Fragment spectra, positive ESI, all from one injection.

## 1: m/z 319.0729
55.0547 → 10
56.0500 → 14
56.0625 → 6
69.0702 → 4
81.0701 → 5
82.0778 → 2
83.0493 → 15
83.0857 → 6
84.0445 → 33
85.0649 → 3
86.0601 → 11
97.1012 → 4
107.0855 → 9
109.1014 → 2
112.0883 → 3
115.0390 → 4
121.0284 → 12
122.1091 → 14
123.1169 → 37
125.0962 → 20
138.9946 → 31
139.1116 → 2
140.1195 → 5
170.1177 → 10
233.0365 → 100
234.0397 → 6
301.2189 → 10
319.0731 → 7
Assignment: Fenofibric acid, CC(C)(Oc1ccc(C(=O)c2ccc(Cl)cc2)cc1)C(=O)O or a close isomer (C17H15ClO4, [M+H]+). Class: Benzene and substituted derivatives. Eluted at 234 s.
Peak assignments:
319.0731: C17H16ClO4+ (precursor)
233.0365: C13H10ClO2+ (loss of C4H6O2)
138.9946: C7H4ClO+
121.0284: C7H5O2+
115.0390: C5H7O3+
107.0855: C8H11+
83.0857: C6H11+
83.0493: C5H7O+
81.0701: C6H9+
69.0702: C5H9+
55.0547: C4H7+
Candidates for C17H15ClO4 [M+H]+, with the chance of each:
Fenofibric acid, CC(C)(Oc1ccc(C(=O)c2ccc(Cl)cc2)cc1)C(=O)O: 48%
not listed: 52%

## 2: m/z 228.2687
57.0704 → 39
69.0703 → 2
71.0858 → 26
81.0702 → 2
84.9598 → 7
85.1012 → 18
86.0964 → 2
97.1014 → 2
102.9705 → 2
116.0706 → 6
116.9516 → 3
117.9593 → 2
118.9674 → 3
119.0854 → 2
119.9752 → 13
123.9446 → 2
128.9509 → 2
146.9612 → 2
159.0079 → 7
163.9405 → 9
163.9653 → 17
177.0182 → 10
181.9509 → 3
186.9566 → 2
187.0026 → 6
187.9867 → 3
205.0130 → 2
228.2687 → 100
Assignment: Composition C15H34N+; not identified further. Class: Organonitrogen compounds. Eluted at 249 s.
Peak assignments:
228.2687: C15H34N+ (precursor)
97.1014: C7H13+
86.0964: C5H12N+
85.1012: C6H13+
71.0858: C5H11+
69.0703: C5H9+
57.0704: C4H9+

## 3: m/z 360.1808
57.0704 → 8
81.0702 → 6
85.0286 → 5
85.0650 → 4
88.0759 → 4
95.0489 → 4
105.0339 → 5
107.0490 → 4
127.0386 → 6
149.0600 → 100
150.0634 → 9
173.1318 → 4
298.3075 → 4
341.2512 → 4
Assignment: Tentative composition C20H26NO5+. Eluted at 243 s.
Peak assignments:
173.1318: C13H17+
149.0600: C9H9O2+
127.0386: C6H7O3+
105.0339: C7H5O+
85.0286: C4H5O2+
81.0702: C6H9+
57.0704: C4H9+

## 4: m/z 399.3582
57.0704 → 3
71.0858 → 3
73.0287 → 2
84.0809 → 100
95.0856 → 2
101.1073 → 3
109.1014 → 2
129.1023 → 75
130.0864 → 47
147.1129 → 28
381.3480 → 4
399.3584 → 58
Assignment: C23H46N2O3, seen as [M+H]+. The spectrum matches Lys-C17:0, CCCCCCCCCCCCCCCCC(=O)NC(CCCCN)C(=O)O (MSI level 2). Branching and double-bond position are not determined by this spectrum. Eluted at 252 s.
Peak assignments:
399.3584: C23H47N2O3+ (precursor)
381.3480: C23H45N2O2+ (loss of H2O)
147.1129: C6H15N2O2+
130.0864: C6H12NO2+
129.1023: C6H13N2O+
109.1014: C8H13+
101.1073: C5H13N2+
95.0856: C7H11+
84.0809: C5H10N+

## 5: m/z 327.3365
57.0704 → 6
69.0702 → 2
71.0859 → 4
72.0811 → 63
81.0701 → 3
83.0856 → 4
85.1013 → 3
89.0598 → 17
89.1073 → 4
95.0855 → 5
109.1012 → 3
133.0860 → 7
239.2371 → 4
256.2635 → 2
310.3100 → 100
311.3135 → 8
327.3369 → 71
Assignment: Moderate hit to palmitoylputrescine, CCCCCCCCCCCCCCCC(=O)NCCCCN; C20H42N2O as [M+H]+. The formula is firmer than the structure. The spectrum does not place double bonds or branches. Eluted at 253 s.
Peak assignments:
327.3369: C20H43N2O+ (precursor)
310.3100: C20H40NO+ (loss of NH3)
256.2635: C16H34NO+ (loss of C4H9N)
239.2371: C16H31O+ (loss of C4H12N2)
109.1012: C8H13+
95.0855: C7H11+
89.1073: C4H13N2+
85.1013: C6H13+
83.0856: C6H11+
81.0701: C6H9+
72.0811: C4H10N+
71.0859: C5H11+

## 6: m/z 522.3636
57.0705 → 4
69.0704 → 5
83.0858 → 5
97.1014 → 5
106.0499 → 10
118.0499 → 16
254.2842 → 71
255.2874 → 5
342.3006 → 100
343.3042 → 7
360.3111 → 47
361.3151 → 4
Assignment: Likely formula C26H51NO9 ([M+H]+, ion C26H52NO9+). Eluted at 256 s.
Peak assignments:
360.3111: C20H42NO4+
342.3006: C20H40NO3+
254.2842: C17H36N+
118.0499: C4H8NO3+
106.0499: C3H8NO3+
97.1014: C7H13+
83.0858: C6H11+
69.0704: C5H9+

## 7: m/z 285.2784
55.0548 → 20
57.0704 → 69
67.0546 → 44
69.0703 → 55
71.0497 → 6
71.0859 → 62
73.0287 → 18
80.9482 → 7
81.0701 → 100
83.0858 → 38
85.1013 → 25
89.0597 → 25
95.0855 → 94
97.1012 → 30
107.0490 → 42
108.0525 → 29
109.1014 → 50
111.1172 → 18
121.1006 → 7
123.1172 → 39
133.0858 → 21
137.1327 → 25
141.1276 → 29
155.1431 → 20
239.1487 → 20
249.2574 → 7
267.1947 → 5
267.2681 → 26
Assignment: Likely formula C18H36O2 ([M+H]+, ion C18H37O2+). Eluted at 257 s.
Peak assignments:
267.2681: C18H35O+ (loss of H2O)
249.2574: C18H33+ (loss of 2 H2O)
155.1431: C10H19O+
141.1276: C9H17O+
137.1327: C10H17+
123.1172: C9H15+
121.1006: C9H13+
111.1172: C8H15+
109.1014: C8H13+
97.1012: C7H13+
95.0855: C7H11+
85.1013: C6H13+
83.0858: C6H11+
81.0701: C6H9+
73.0287: C3H5O2+
71.0859: C5H11+
71.0497: C4H7O+
69.0703: C5H9+
67.0546: C5H7+
57.0704: C4H9+
55.0548: C4H7+

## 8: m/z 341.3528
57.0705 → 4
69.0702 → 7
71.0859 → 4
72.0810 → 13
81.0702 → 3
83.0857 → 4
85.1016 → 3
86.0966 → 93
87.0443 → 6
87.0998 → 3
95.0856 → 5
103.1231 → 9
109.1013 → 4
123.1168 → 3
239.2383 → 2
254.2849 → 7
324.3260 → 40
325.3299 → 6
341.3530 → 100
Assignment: Likely formula C21H44N2O ([M+H]+, ion C21H45N2O+). Class: Fatty Acyls. Eluted at 257 s.
Peak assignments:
341.3530: C21H45N2O+ (precursor)
324.3260: C21H42NO+ (loss of NH3)
254.2849: C17H36N+ (loss of C4H9NO)
109.1013: C8H13+
103.1231: C5H15N2+
95.0856: C7H11+
86.0966: C5H12N+
83.0857: C6H11+
72.0810: C4H10N+
71.0859: C5H11+
69.0702: C5H9+
57.0705: C4H9+
Candidates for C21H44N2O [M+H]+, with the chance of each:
N-(5-aminopentyl)hexadecanamide, CCCCCCCCCCCCCCCC(=O)NCCCCCN (in silico): 11%
not listed: 89%

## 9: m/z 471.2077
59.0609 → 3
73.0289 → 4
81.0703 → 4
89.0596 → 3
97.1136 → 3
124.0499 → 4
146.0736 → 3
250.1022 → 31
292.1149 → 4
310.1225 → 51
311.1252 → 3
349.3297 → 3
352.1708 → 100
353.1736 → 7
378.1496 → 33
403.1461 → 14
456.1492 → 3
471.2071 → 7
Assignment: Likely formula C29H27FN2O3 ([M+H]+, ion C29H28FN2O3+). Class: Pyrroles. Eluted at 253 s.
Peak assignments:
471.2071: C29H28FN2O3+ (precursor)
403.1461: C24H20FN2O3+ (loss of C5H8)
250.1022: C17H13FN+
73.0289: C3H5O2+
Candidates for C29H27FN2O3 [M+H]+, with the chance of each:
CC(C)c1c(C(=O)Nc2ccccc2)c(-c2ccccc2)c(-c2ccc(F)cc2)n1CCC(=O)O (in silico): 16%
not listed: 84%

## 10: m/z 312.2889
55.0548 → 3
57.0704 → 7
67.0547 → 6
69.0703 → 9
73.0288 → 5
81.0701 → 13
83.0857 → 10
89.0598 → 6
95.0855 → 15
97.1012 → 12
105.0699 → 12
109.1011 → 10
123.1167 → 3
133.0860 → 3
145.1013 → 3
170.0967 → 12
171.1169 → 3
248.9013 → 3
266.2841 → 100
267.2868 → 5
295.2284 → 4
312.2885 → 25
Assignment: Likely formula C19H37NO2 ([M+H]+, ion C19H38NO2+). Class: Carboxylic acids and derivatives. Eluted at 254 s.
Peak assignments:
312.2885: C19H38NO2+ (precursor)
266.2841: C18H36N+ (loss of CH2O2)
109.1011: C8H13+
105.0699: C8H9+
97.1012: C7H13+
95.0855: C7H11+
83.0857: C6H11+
81.0701: C6H9+
73.0288: C3H5O2+
69.0703: C5H9+
67.0547: C5H7+
57.0704: C4H9+

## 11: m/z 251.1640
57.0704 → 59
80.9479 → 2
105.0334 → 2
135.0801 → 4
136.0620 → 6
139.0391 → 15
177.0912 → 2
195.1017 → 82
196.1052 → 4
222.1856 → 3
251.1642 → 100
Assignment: Putatively 3,5-Di-Tert-Butyl-4-Hydroxybenzoic Acid (C15H22O3, [M+H]+): CC(C)(C)c1cc(C(=O)O)cc(C(C)(C)C)c1O. Class: Benzenoids > Benzene and substituted derivatives. Eluted at 236 s.
Peak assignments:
251.1642: C15H23O3+ (precursor)
195.1017: C11H15O3+ (*c1cc(C(=O)O)cc(C(C)(C)C)c1O)
177.0912: C11H13O2+ (loss of C4H10O)
139.0391: C7H7O3+
57.0704: C4H9+ (*C(C)(C)C)

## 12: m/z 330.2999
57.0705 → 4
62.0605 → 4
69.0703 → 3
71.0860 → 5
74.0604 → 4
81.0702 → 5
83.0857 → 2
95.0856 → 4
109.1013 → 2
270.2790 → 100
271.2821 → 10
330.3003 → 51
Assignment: Composition C19H40NO3+; not identified further. Eluted at 237 s.
Peak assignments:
330.3003: C19H40NO3+ (precursor)
270.2790: C17H36NO+ (loss of C2H4O2)
95.0856: C7H11+
81.0702: C6H9+
74.0604: C3H8NO+
71.0860: C5H11+
57.0705: C4H9+

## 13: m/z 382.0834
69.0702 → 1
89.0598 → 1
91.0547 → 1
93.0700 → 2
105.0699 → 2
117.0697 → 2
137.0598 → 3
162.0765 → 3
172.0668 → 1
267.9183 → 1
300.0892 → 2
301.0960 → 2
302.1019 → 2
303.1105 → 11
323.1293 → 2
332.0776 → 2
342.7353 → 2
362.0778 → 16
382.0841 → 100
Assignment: Level 3: C17H14F3N3O2S | [M+H]+ | celecoxib or isomer | Cc1ccc(-c2cc(C(F)(F)F)nn2-c2ccc(S(N)(=O)=O)cc2)cc1. Eluted at 244 s.
Peak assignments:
382.0841: C17H15F3N3O2S+ (precursor)
362.0778: C17H14F2N3O2S+ (loss of HF)
303.1105: C17H14F3N2+ (loss of HNO2S)
302.1019: C17H13F3N2+•
301.0960: C17H12F3N2+ (loss of H3NO2S)
300.0892: C14H15F3N2S+•
117.0697: C9H9+

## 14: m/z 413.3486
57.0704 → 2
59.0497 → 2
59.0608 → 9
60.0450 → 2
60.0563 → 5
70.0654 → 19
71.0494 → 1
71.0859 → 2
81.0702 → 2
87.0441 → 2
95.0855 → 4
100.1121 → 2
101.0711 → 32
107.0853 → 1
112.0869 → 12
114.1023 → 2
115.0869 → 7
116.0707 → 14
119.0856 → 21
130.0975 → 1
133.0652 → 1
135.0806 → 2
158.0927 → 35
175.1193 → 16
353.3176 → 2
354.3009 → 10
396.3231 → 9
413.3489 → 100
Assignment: C22H44N4O3, [M+H]+: C16:0 N-Acyl Arginine or an isomer (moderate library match). C(CCN=C(N)N)C(NC(=O)CCCCCCCCCCCCCCC)C(=O)O The spectrum does not place double bonds or branches. Eluted at 246 s.
Peak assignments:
413.3489: C22H45N4O3+ (precursor)
396.3231: C22H42N3O3+ (loss of NH3)
354.3009: C21H40NO3+ (loss of CH5N3)
353.3176: C21H41N2O2+ (loss of CH4N2O)
175.1193: C6H15N4O2+
158.0927: C6H12N3O2+
130.0975: C5H12N3O+
116.0707: C5H10NO2+
115.0869: C5H11N2O+
114.1023: C5H12N3+
112.0869: C5H10N3+
95.0855: C7H11+
81.0702: C6H9+
71.0859: C5H11+
71.0494: C4H7O+
70.0654: C4H8N+
57.0704: C4H9+

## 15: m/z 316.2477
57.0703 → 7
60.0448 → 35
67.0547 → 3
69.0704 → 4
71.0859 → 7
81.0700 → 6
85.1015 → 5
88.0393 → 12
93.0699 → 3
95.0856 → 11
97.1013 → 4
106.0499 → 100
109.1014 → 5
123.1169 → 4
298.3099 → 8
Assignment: C17H33NO4, [M+H]+, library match (level 2). SMILES C(CC)CCCCCCCCCCC(=O)NC(CO)C(=O)O The spectrum does not place double bonds or branches. Eluted at 259 s.
Peak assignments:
123.1169: C9H15+
109.1014: C8H13+
106.0499: C3H8NO3+
97.1013: C7H13+
95.0856: C7H11+
88.0393: C3H6NO2+
85.1015: C6H13+
81.0700: C6H9+
71.0859: C5H11+
69.0704: C5H9+
67.0547: C5H7+
60.0448: C2H6NO+
57.0703: C4H9+

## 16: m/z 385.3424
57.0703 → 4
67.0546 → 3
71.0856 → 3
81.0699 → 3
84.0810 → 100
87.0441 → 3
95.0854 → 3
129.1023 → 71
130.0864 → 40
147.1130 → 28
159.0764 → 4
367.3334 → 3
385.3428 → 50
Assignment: Lys-C16:0, C22H44N2O3, [M+H]+, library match (level 2). SMILES CCCCCCCCCCCCCCCC(=O)NC(CCCCN)C(=O)O Could also be CCCCCCCCCCCCCCCC(=O)NCCCCC(N)C(=O)O. Eluted at 243 s.
Peak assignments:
385.3428: C22H45N2O3+ (precursor)
367.3334: C22H43N2O2+ (loss of H2O)
147.1130: C6H15N2O2+
130.0864: C6H12NO2+
129.1023: C6H13N2O+
95.0854: C7H11+
84.0810: C5H10N+
81.0699: C6H9+
71.0856: C5H11+
67.0546: C5H7+
57.0703: C4H9+

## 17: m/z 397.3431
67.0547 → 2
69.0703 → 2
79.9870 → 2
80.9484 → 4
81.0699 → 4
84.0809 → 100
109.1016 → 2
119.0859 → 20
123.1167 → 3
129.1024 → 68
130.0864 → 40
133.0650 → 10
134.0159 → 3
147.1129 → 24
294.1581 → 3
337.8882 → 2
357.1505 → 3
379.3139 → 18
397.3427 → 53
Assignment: Tentative: FA 17:1 amide of lysine (C23H44N2O3, [M+H]+). The chain is known only by its carbons and double bonds. Eluted at 242 s.
Peak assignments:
397.3427: C23H45N2O3+ (precursor)
147.1129: C6H15N2O2+
130.0864: C6H12NO2+
129.1024: C6H13N2O+
109.1016: C8H13+
84.0809: C5H10N+
81.0699: C6H9+
69.0703: C5H9+
67.0547: C5H7+

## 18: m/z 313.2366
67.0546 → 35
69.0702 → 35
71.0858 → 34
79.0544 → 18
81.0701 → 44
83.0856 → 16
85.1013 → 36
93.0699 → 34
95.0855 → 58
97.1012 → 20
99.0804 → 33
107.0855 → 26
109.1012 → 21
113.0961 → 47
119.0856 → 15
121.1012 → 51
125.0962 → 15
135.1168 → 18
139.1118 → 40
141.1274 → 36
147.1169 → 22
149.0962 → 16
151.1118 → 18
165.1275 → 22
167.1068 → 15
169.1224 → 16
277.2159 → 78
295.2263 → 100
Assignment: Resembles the [M+H-H2O]+ spectrum of FA 18:1;O2 (m/z 297.2424); the precursor differs by +O. 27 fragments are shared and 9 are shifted. Ion formula C18H33O4+. Probably an extra oxygen (hydroxylated or oxidized form); the site is not known. The formula is firmer than the structure. Eluted at 247 s.
Peak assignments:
295.2263: C18H31O3+ (loss of H2O)
277.2159: C18H29O2+ (loss of 2 H2O)
169.1224: C10H17O2+
167.1068: C10H15O2+
165.1275: C11H17O+
151.1118: C10H15O+
149.0962: C10H13O+
147.1169: C11H15+
139.1118: C9H15O+
135.1168: C10H15+
125.0962: C8H13O+
121.1012: C9H13+
119.0856: C9H11+
113.0961: C7H13O+
109.1012: C8H13+
107.0855: C8H11+
99.0804: C6H11O+
97.1012: C7H13+
95.0855: C7H11+
93.0699: C7H9+
85.1013: C6H13+
83.0856: C6H11+
81.0701: C6H9+
79.0544: C6H7+
71.0858: C5H11+
69.0702: C5H9+
67.0546: C5H7+

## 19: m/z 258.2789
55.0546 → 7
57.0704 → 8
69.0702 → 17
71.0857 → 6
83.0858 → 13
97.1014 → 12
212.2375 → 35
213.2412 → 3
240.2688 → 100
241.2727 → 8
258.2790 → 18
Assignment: Likely formula C16H35NO ([M+H]+, ion C16H36NO+). Eluted at 239 s.
Peak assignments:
258.2790: C16H36NO+ (precursor)
240.2688: C16H34N+ (loss of H2O)
212.2375: C14H30N+ (loss of C2H6O)
97.1014: C7H13+
83.0858: C6H11+
71.0857: C5H11+
69.0702: C5H9+
57.0704: C4H9+
55.0546: C4H7+
Candidates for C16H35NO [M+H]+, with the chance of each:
1-aminohexadecan-2-ol, CCCCCCCCCCCCCCC(O)CN: 22%
CCCCCCCCCCCCC(O)CCCN (in silico): 3%
not listed: 75%

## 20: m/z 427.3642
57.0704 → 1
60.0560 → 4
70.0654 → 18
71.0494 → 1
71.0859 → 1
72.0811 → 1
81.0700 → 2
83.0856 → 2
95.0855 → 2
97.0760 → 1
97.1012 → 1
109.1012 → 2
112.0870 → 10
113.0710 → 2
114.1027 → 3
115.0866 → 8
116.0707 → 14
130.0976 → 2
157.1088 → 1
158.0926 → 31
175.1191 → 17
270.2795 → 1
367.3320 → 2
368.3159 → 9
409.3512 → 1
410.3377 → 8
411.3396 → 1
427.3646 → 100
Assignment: Likely formula C23H46N4O3 ([M+H]+, ion C23H47N4O3+). Class: Carboxylic acids and derivatives. Eluted at 256 s.
Peak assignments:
427.3646: C23H47N4O3+ (precursor)
410.3377: C23H44N3O3+ (loss of NH3)
368.3159: C22H42NO3+ (loss of CH5N3)
367.3320: C22H43N2O2+ (loss of CH4N2O)
270.2795: C17H36NO+
175.1191: C6H15N4O2+
158.0926: C6H12N3O2+
157.1088: C6H13N4O+
130.0976: C5H12N3O+
116.0707: C5H10NO2+
115.0866: C5H11N2O+
114.1027: C5H12N3+
113.0710: C5H9N2O+
112.0870: C5H10N3+
109.1012: C8H13+
97.1012: C7H13+
95.0855: C7H11+
83.0856: C6H11+
81.0700: C6H9+
72.0811: C4H10N+
71.0859: C5H11+
70.0654: C4H8N+
Candidates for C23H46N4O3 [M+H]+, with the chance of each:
CCCCCCCCCCCCCCCCC(=O)NC(CCCNC(=N)N)C(=O)O (in silico): 12%
not listed: 88%

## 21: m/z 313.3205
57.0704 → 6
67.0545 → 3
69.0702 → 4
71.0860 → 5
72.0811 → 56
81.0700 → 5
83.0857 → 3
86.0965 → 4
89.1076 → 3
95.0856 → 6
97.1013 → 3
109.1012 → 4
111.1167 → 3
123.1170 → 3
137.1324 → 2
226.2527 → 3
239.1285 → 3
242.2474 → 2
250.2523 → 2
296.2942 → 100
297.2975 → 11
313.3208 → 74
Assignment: Likely formula C19H40N2O ([M+H]+, ion C19H41N2O+). Eluted at 235 s.
Peak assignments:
313.3208: C19H41N2O+ (precursor)
296.2942: C19H38NO+ (loss of NH3)
109.1012: C8H13+
95.0856: C7H11+
81.0700: C6H9+
72.0811: C4H10N+
71.0860: C5H11+
57.0704: C4H9+

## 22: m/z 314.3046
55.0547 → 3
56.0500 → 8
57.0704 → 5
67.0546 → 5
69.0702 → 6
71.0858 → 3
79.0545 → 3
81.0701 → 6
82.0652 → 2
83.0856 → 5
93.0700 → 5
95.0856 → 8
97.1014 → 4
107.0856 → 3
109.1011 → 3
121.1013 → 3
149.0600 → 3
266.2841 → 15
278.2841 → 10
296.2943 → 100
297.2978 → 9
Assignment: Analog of SPB 17:1;O2; mass difference +28.0313, +C2H4. (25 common, 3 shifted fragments) Formula C19H39NO2, [M+H]+. Likely change: C2H4 more (chain two carbons longer, or two methyls). The formula is firmer than the structure. Eluted at 250 s.
Peak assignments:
296.2943: C19H38NO+ (loss of H2O)
278.2841: C19H36N+ (loss of 2 H2O)
266.2841: C18H36N+ (loss of CH4O2)
121.1013: C9H13+
109.1011: C8H13+
107.0856: C8H11+
97.1014: C7H13+
95.0856: C7H11+
93.0700: C7H9+
83.0856: C6H11+
82.0652: C5H8N+
81.0701: C6H9+
79.0545: C6H7+
71.0858: C5H11+
69.0702: C5H9+
67.0546: C5H7+
57.0704: C4H9+
56.0500: C3H6N+
55.0547: C4H7+

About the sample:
Source given for the study: environmental samples
Mass spectrometer: Q Exactive
Preparation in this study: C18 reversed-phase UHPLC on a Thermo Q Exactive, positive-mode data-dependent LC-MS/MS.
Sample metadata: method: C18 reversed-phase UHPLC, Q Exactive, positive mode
Dataset: EMP 500 Metabolomics
